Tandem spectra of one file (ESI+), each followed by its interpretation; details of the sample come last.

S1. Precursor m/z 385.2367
1) (81.0700 63) [C6H9+]
2) (91.0543 77) [C7H7+]
3) (93.0700 58) [C7H9+]
4) (95.0854 51) [C7H11+]
5) (117.0698 65) [C9H9+]
6) (119.0856 66) [C9H11+]
7) (131.0856 51) [C10H11+]
8) (177.0911 58) [C11H13O2+]
9) (179.1066 52)
10) (385.2347 100) [precursor]
ID: Level 3: related to the [M+H]+ ion of Bufarenogin, CC12CCC(O)CC1CCC1C2C(=O)C(O)C2(C)C(c3ccc(=O)oc3)CCC12O, with -O2 (-31.9898 Da). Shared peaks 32, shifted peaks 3. Likely C24H32O4, observed as [M+H]+. The link is tentative. Elutes at 4.8 min.

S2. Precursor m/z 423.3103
1) (71.0858 6) [C5H11+]
2) (81.0700 9) [C6H9+]
3) (95.0856 9) [C7H11+]
4) (109.0648 6) [C7H9O+]
5) (123.0804 14) [C8H11O+]
6) (179.1430 96) [C12H19O+]
7) (331.2628 60) [C22H35O2+]
8) (332.2660 6)
9) (349.2738 14) [C22H37O3+]
10) (423.3104 100) [precursor]
ID: Ion formula C25H43O5+; adduct and structure open. (p = 0.97). Elutes at 5.1 min.

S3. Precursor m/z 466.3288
1) (81.0701 6) [C6H9+]
2) (84.0808 10) [C5H10N+]
3) (95.0856 9) [C7H11+]
4) (155.0105 10) [C3H8O5P+]
5) (294.3150 100) [C20H40N+]
6) (295.3185 11)
7) (312.3252 43) [C20H42NO+]
8) (392.2921 7) [C20H43NO4P+]
9) (448.3170 20) [C23H47NO5P+]
10) (466.3287 35) [precursor]
ID: Ion C23H49NO6P+, likely [M+H]+ of C23H48NO6P; structure open. Likely class: Glycerophospholipids. (p = 0.93). Elutes at 4.8 min.
Structure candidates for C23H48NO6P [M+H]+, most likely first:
  CCCCCCCCC=CCCCCCCCCNCCOP(=O)(O)OCC(O)CO (in silico): 9%
  not listed: 91%

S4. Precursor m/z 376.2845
1) (67.0546 44) [C5H7+]
2) (69.0703 44) [C5H9+]
3) (81.0700 100) [C6H9+]
4) (93.0700 48) [C7H9+]
5) (95.0856 63) [C7H11+]
6) (117.0700 55) [C9H9+]
7) (119.0853 50) [C9H11+]
8) (131.0855 54) [C10H11+]
9) (133.1011 44) [C10H13+]
10) (183.1171 64) [C14H15+]
ID: Ion formula C23H38NO3+; adduct and structure open. (p = 1.00). Elutes at 4.9 min.

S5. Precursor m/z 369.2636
1) (67.0546 25) [C5H7+]
2) (69.0702 100) [C5H9+]
3) (81.0700 38) [C6H9+]
4) (93.0699 30) [C7H9+]
5) (95.0855 36) [C7H11+]
6) (101.0962 83) [C6H13O+]
7) (107.0855 25) [C8H11+]
8) (119.0857 25) [C9H11+]
9) (277.2155 28) [C18H29O2+]
10) (319.2267 33) [C20H31O3+]
ID: Ion formula C21H37O5+; adduct and structure open. (p = 1.00). Elutes at 4.8 min.

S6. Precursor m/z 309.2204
1) (67.0546 10) [C5H7+]
2) (80.9480 5)
3) (81.0700 6) [C6H9+]
4) (93.0699 6) [C7H9+]
5) (95.0854 11) [C7H11+]
6) (107.0854 5) [C8H11+]
7) (109.1015 6) [C8H13+]
8) (137.0599 5)
9) (291.2098 29) [C22H27+]
10) (309.2205 100) [precursor]
ID: Ion formula probably C22H29O+. (p = 0.84). Elutes at 5.0 min.

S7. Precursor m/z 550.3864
1) (60.0812 6) [C3H10N+]
2) (86.0965 19) [C5H12N+]
3) (104.1070 87) [C5H14NO+]
4) (124.9998 7) [C2H6O4P+]
5) (184.0734 100) [C5H15NO4P+]
6) (185.0767 2)
7) (532.3762 5) [C28H55NO6P+]
8) (550.3870 14) [precursor]
ID: Lipid: LPC 20:1 (C28H56NO7P, [M+H]+). Double-bond position and branching are not determined. Elutes at 4.8 min.

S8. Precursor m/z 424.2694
1) (67.0545 54) [C5H7+]
2) (79.0544 83) [C6H7+]
3) (81.0700 57) [C6H9+]
4) (91.0543 72) [C7H7+]
5) (93.0699 100) [C7H9+]
6) (105.0699 62) [C8H9+]
7) (117.0698 68) [C9H9+]
8) (119.0854 55) [C9H11+]
9) (131.0855 78) [C10H11+]
10) (133.1011 53) [C10H13+]
ID: Ion formula C23H38NO6+; adduct and structure open. (p = 0.99). Elutes at 4.7 min.

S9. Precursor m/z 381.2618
1) (67.0546 14) [C5H7+]
2) (81.0700 17) [C6H9+]
3) (93.0699 16) [C7H9+]
4) (95.0855 17) [C7H11+]
5) (107.0856 12) [C8H11+]
6) (121.1012 11) [C9H13+]
7) (137.0962 31) [C9H13O+]
8) (289.2160 21) [C19H29O2+]
9) (289.2524 12) [C20H33O+]
10) (381.2620 100) [precursor]
ID: Ion formula probably C22H37O5+. (p = 0.87). Elutes at 4.5 min.

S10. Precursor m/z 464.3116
1) (67.0546 8) [C5H7+]
2) (81.0700 11) [C6H9+]
3) (84.0809 10) [C5H10N+]
4) (95.0855 12) [C7H11+]
5) (155.0105 9) [C3H8O5P+]
6) (292.2995 100) [C20H38N+]
7) (310.3098 59) [C20H40NO+]
8) (445.2928 15)
9) (446.3016 37) [C23H45NO5P+]
10) (464.3126 46) [precursor]
ID: Ion C23H47NO6P+, likely [M+H]+ of C23H46NO6P; structure open. (p = 0.97). Elutes at 4.5 min.
Structure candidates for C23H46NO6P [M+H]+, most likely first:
  CCCCCC=CCC=CCCCCCCCCNCCOP(=O)(O)OCC(O)CO (in silico): 13%
  not listed: 87%

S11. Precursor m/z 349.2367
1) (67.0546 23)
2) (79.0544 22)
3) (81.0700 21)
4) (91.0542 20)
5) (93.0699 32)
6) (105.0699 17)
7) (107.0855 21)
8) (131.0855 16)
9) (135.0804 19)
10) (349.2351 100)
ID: No confident match or formula. Elutes at 4.5 min.

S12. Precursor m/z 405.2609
1) (67.0546 14) [C5H7+]
2) (69.0702 11) [C5H9+]
3) (81.0700 18) [C6H9+]
4) (93.0701 15) [C7H9+]
5) (95.0854 12) [C7H11+]
6) (121.1011 11) [C9H13+]
7) (131.0860 14) [C10H11+]
8) (312.2397 11)
9) (387.2513 16) [C24H35O4+]
10) (405.2648 100) [precursor]
ID: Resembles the [M+H]+ spectrum of 2-Androstenone (CC12CCC3C(CCC4CC=CCC43C)C1CCC2=O, m/z 273.2213); the precursor differs by +C5H8O4. 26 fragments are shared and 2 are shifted. Formula C24H36O5, [M+H]+. The formula is firmer than the structure. Elutes at 4.9 min.

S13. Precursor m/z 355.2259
1) (73.0287 30) [C3H5O2+]
2) (79.0545 20) [C6H7+]
3) (81.0700 20) [C6H9+]
4) (89.0597 29)
5) (91.0543 21) [C7H7+]
6) (93.0699 24) [C7H9+]
7) (119.0855 21) [C9H11+]
8) (131.0856 22) [C10H11+]
9) (149.0962 25) [C10H13O+]
10) (355.2249 100) [precursor]
ID: Ion formula C23H31O3+; adduct and structure open. (p = 1.00). Elutes at 4.8 min.
Structure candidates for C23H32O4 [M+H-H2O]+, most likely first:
  Prorenoate, CC12CCC(=O)C=C1C1CC1C1C2CCC2(C)C1CCC2(O)CCC(=O)O: 20%
  not listed: 80%

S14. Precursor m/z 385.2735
1) (67.0546 100) [C5H7+]
2) (79.0544 87) [C6H7+]
3) (81.0700 71) [C6H9+]
4) (91.0542 88) [C7H7+]
5) (93.0699 92) [C7H9+]
6) (95.0855 54) [C7H11+]
7) (105.0699 57) [C8H9+]
8) (119.0856 50) [C9H11+]
9) (131.0855 44) [C10H11+]
10) (385.2750 82) [precursor]
ID: Ion formula C25H37O3+; adduct and structure open. (p = 0.99). Elutes at 5.0 min.

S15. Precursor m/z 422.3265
1) (57.0704 64) [C4H9+]
2) (67.0546 76) [C5H7+]
3) (81.0700 80) [C6H9+]
4) (85.0648 76) [C5H9O+]
5) (93.0701 76) [C7H9+]
6) (95.0855 68) [C7H11+]
7) (107.0856 70) [C8H11+]
8) (119.0854 76) [C9H11+]
9) (320.2217 98) [C19H30NO3+]
10) (347.2578 100) [C22H35O3+]
ID: Ion formula C25H44NO4+; adduct and structure open. (p = 0.97). Elutes at 4.8 min.

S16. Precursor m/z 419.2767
1) (237.1465 3)
2) (333.2031 22) [C18H30NaO4+]
3) (334.2078 2)
4) (387.2518 3)
5) (401.2662 100) [C23H38NaO4+]
6) (402.2704 11)
7) (419.2775 92) [precursor]
ID: Ion C23H40NaO5+, likely [M+Na]+ of C23H40O5; structure open. (p = 0.97). Elutes at 5.1 min.

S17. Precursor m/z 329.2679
1) (69.0702 53) [C5H9+]
2) (81.0700 75) [C6H9+]
3) (83.0856 56) [C6H11+]
4) (95.0855 57) [C7H11+]
5) (97.1012 46) [C7H13+]
6) (121.1012 100) [C9H13+]
7) (135.1168 83) [C10H15+]
8) (219.2109 93) [C16H27+]
9) (237.2213 89) [C16H29O+]
10) (311.2574 75) [C19H35O3+]
ID: Ion C19H37O4+, likely [M+H]+ of C19H36O4; structure open. (p = 0.98). Elutes at 4.9 min.

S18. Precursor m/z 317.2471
1) (91.0542 68) [C7H7+]
2) (95.0856 32) [C7H11+]
3) (105.0698 45) [C8H9+]
4) (117.0698 34) [C9H9+]
5) (119.0856 34) [C9H11+]
6) (131.0855 38) [C10H11+]
7) (183.1169 36)
8) (267.2105 37) [C20H27+]
9) (285.2206 44) [C20H29O+]
10) (317.2468 100) [precursor]
ID: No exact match. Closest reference: FA 20:4;O ([M+H-H2O]+ 303.2319), shifted by +14.0157 (+CH2). (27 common, 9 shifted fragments) That gives C21H33O2+. Suggests one more CH2 (methylated form or homolog). The link is tentative. Elutes at 5.1 min.

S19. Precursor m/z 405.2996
1) (81.0700 40) [C6H9+]
2) (93.0698 32) [C7H9+]
3) (95.0855 40) [C7H11+]
4) (119.0855 34) [C9H11+]
5) (121.1011 34) [C9H13+]
6) (131.0854 35) [C10H11+]
7) (133.1010 37) [C10H13+]
8) (145.1011 32) [C11H13+]
9) (313.2516 76) [C22H33O+]
10) (405.3000 100) [precursor]
ID: Ion formula C25H41O4+; adduct and structure open. Likely class: Glycerolipids. (p = 1.00). Elutes at 5.1 min.

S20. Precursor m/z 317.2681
1) (57.0704 100) [C4H9+]
2) (67.0545 26) [C5H7+]
3) (69.0702 32) [C5H9+]
4) (71.0858 86) [C5H11+]
5) (81.0700 46) [C6H9+]
6) (83.0857 25) [C6H11+]
7) (85.1013 55) [C6H13+]
8) (95.0855 73) [C7H11+]
9) (109.1012 34) [C8H13+]
10) (299.2575 42) [C18H35O3+]
ID: [M+H]+ of MG 15:0, C18H36O4. (p = 0.91). Elutes at 5.0 min.

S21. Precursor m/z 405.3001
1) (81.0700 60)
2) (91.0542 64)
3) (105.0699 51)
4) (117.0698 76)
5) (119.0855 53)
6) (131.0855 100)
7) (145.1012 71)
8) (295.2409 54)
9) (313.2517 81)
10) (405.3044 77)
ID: Unassigned. Elutes at 4.4 min.

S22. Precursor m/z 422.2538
1) (79.0544 69) [C6H7+]
2) (81.0700 97) [C6H9+]
3) (91.0542 83) [C7H7+]
4) (93.0699 74) [C7H9+]
5) (117.0699 73) [C9H9+]
6) (119.0856 79) [C9H11+]
7) (129.0697 76) [C10H9+]
8) (131.0854 80) [C10H11+]
9) (179.1430 100) [C12H19O+]
10) (331.2627 72) [C22H35O2+]
ID: Ion C23H36NO6+, likely [M+NH4]+ of C23H32O6; structure open. (p = 0.76). Elutes at 4.5 min.

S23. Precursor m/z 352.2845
1) (69.0702 59) [C5H9+]
2) (80.9479 59)
3) (81.0701 86) [C6H9+]
4) (93.0698 87) [C7H9+]
5) (95.0855 100) [C7H11+]
6) (107.0855 71) [C8H11+]
7) (109.1011 68) [C8H13+]
8) (119.0853 74) [C9H11+]
9) (121.1012 81) [C9H13+]
10) (133.1012 75) [C10H13+]
ID: Ion formula C21H38NO3+; adduct and structure open. (p = 0.99). Elutes at 5.0 min.

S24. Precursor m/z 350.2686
1) (81.0700 64) [C6H9+]
2) (91.0542 68) [C7H7+]
3) (93.0699 65) [C7H9+]
4) (95.0855 61) [C7H11+]
5) (105.0699 44) [C8H9+]
6) (117.0699 100) [C9H9+]
7) (119.0856 45) [C9H11+]
8) (131.0855 75) [C10H11+]
9) (133.1013 46) [C10H13+]
10) (145.1014 52) [C11H13+]
ID: Ion formula C21H36NO3+; adduct and structure open. (p = 1.00). Elutes at 4.9 min.

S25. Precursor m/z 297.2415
1) (69.0702 76) [C5H9+]
2) (81.0700 63) [C6H9+]
3) (83.0856 58) [C6H11+]
4) (93.0699 69) [C7H9+]
5) (95.0855 78) [C7H11+]
6) (107.0855 100) [C8H11+]
7) (111.0440 81) [C6H7O2+]
8) (121.1011 85) [C9H13+]
9) (135.1168 77) [C10H15+]
10) (219.2109 99) [C16H27+]
ID: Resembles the [M+H]+ spectrum of FA 18:1 (m/z 283.2632); the precursor differs by +O -H2. (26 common, 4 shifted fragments) Likely C18H32O3, observed as [M+H]+. Treat the relationship as a lead only. Elutes at 4.4 min.

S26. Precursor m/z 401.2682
1) (81.0700 46) [C6H9+]
2) (91.0542 45) [C7H7+]
3) (117.0698 47) [C9H9+]
4) (129.0698 47) [C10H9+]
5) (143.0856 50) [C11H11+]
6) (171.1167 46) [C13H15+]
7) (267.2102 56) [C20H27+]
8) (291.2102 55) [C22H27+]
9) (309.2205 98) [C22H29O+]
10) (401.2702 100) [precursor]
ID: Ion formula C25H37O4+; adduct and structure open. (p = 1.00). Elutes at 4.4 min.

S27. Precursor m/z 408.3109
1) (67.0545 68) [C5H7+]
2) (79.0545 77) [C6H7+]
3) (81.0700 100) [C6H9+]
4) (83.0491 63) [C5H7O+]
5) (91.0542 97) [C7H7+]
6) (93.0699 90) [C7H9+]
7) (95.0856 88) [C7H11+]
8) (105.0700 82) [C8H9+]
9) (119.0853 81) [C9H11+]
10) (131.0859 76) [C10H11+]
ID: Ion formula C24H42NO4+; adduct and structure open. (p = 1.00). Elutes at 4.7 min.

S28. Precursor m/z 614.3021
1) (69.0702 30) [C5H9+]
2) (147.1168 18) [C11H15+]
3) (161.1325 29) [C12H17+]
4) (213.1636 12) [C16H21+]
5) (241.1951 12) [C18H25+]
6) (255.2106 43) [C19H27+]
7) (353.1784 43)
8) (383.3310 62)
9) (463.2877 15) [C23H43O9+]
10) (481.2982 100) [C23H45O10+]
ID: Ion C27H52NO10S2+, likely [M+NH4]+ of C27H48O10S2; structure open. Likely class: Steroids and steroid derivatives. (p = 0.90). Elutes at 4.7 min.

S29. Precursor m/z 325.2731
1) (55.0548 30) [C4H7+]
2) (57.0339 26) [C3H5O+]
3) (57.0704 29) [C4H9+]
4) (69.0702 53) [C5H9+]
5) (81.0700 50) [C6H9+]
6) (83.0857 58) [C6H11+]
7) (95.0855 42) [C7H11+]
8) (97.1012 61) [C7H13+]
9) (135.1169 30) [C10H15+]
10) (325.2734 100) [precursor]
ID: Ion C20H37O3+, likely [M+H-H2O]+ of C20H38O4; structure open. (p = 0.91). Elutes at 5.2 min.

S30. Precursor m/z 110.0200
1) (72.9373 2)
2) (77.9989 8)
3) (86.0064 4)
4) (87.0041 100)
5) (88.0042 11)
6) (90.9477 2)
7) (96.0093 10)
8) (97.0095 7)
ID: Unassigned. Elutes at 4.9 min.

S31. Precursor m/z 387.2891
1) (67.0545 72) [C5H7+]
2) (79.0544 58) [C6H7+]
3) (81.0700 70) [C6H9+]
4) (91.0542 62) [C7H7+]
5) (93.0698 63) [C7H9+]
6) (95.0855 50) [C7H11+]
7) (105.0699 38) [C8H9+]
8) (107.0855 33) [C8H11+]
9) (119.0856 31) [C9H11+]
10) (387.2906 100) [precursor]
ID: Ion formula C25H39O3+; adduct and structure open. (p = 1.00). Elutes at 5.1 min.

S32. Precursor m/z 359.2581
1) (67.0546 94) [C5H7+]
2) (79.0544 73) [C6H7+]
3) (81.0700 100) [C6H9+]
4) (91.0542 84) [C7H7+]
5) (93.0699 86) [C7H9+]
6) (95.0855 100) [C7H11+]
7) (119.0856 77) [C9H11+]
8) (131.0855 76) [C10H11+]
9) (327.2326 77) [C22H31O2+]
10) (359.2590 78) [precursor]
ID: Ion formula C23H35O3+; adduct and structure open. (p = 1.00). Elutes at 4.8 min.

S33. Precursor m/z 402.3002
1) (59.0610 71)
2) (67.0547 67) [C5H7+]
3) (81.0702 100) [C6H9+]
4) (91.0547 42) [C7H7+]
5) (93.0701 87) [C7H9+]
6) (95.0857 42) [C7H11+]
7) (105.0700 62) [C8H9+]
8) (117.0699 69) [C9H9+]
9) (119.0860 76) [C9H11+]
10) (129.0700 42) [C10H9+]
ID: Ion C25H40NO3+, likely [M+NH4]+ of C25H36O3; structure open. (p = 0.82). Elutes at 5.1 min.

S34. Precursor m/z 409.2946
1) (81.0700 21) [C6H9+]
2) (93.0698 14) [C7H9+]
3) (95.0855 15) [C7H11+]
4) (109.0649 25) [C7H9O+]
5) (119.0855 13) [C9H11+]
6) (165.1274 24) [C11H17O+]
7) (289.2520 15) [C20H33O+]
8) (317.2473 100) [C21H33O2+]
9) (335.2574 21) [C21H35O3+]
10) (409.2940 56) [precursor]
ID: Ion C24H41O5+, likely [M+H]+ of C24H40O5; structure open. Likely class: Fatty Acyls. (p = 0.78). Elutes at 5.0 min.

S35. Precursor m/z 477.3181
1) (89.0596 2)
2) (133.0860 2)
3) (445.2927 31) [C25H42NaO5+]
4) (446.2969 4)
5) (447.3071 2) [C25H44NaO5+]
6) (477.3186 100) [precursor]
ID: Ion C26H46NaO6+, likely [M+Na]+ of C26H46O6; structure open. (p = 0.93). Elutes at 5.1 min.
Structure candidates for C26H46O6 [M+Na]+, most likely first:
  COC(=O)CC1C=CC(CCCCCCCCCCCCCCCCC(C)=O)(OC)OO1 (in silico): 10%
  COC(=O)CC1OC(C(C)CC=CC(C)CC2(C)OC2C(C)C(OC)C(C)O)CCC1C: 6%
  not listed: 84%

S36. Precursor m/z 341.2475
1) (91.0542 36) [C7H7+]
2) (93.0699 33) [C7H9+]
3) (117.0698 54) [C9H9+]
4) (119.0855 34) [C9H11+]
5) (131.0855 36) [C10H11+]
6) (143.0855 31) [C11H11+]
7) (145.1012 29) [C11H13+]
8) (171.1168 29) [C13H15+]
9) (309.2202 29) [C22H29O+]
10) (341.2475 100) [precursor]
ID: Ion formula C23H33O2+; adduct and structure open. (p = 1.00). Elutes at 5.1 min.

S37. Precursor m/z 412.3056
1) (67.0546 73) [C5H7+]
2) (69.0702 75) [C5H9+]
3) (79.0544 74) [C6H7+]
4) (81.0337 70) [C5H5O+]
5) (81.0700 96) [C6H9+]
6) (91.0542 79) [C7H7+]
7) (93.0699 91) [C7H9+]
8) (95.0855 100) [C7H11+]
9) (105.0698 61) [C8H9+]
10) (119.0855 66) [C9H11+]
ID: Ion C23H42NO5+, likely [M+NH4]+ of C23H38O5; structure open. (p = 0.89). Elutes at 4.6 min.

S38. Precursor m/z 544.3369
1) (86.0965 17) [C5H12N+]
2) (104.1069 100) [C5H14NO+]
3) (146.9818 19) [C2H5NaO4P+]
4) (339.2895 7) [C21H39O3+]
5) (485.2639 37) [C23H43NaO7P+]
6) (486.2676 3)
7) (544.3375 10) [precursor]
ID: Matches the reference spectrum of LPC 18:1: C26H52NO7P, ion [M+Na]+. Elutes at 4.4 min.

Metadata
Source given for the study: environmental samples
MS platform: Q Exactive
Study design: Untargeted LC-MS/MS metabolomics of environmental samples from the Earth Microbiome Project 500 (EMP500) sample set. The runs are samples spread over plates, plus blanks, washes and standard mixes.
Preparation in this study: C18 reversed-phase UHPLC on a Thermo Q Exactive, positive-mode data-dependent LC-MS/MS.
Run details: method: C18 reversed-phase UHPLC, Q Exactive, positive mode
Title: EMP 500 Metabolomics
Tags: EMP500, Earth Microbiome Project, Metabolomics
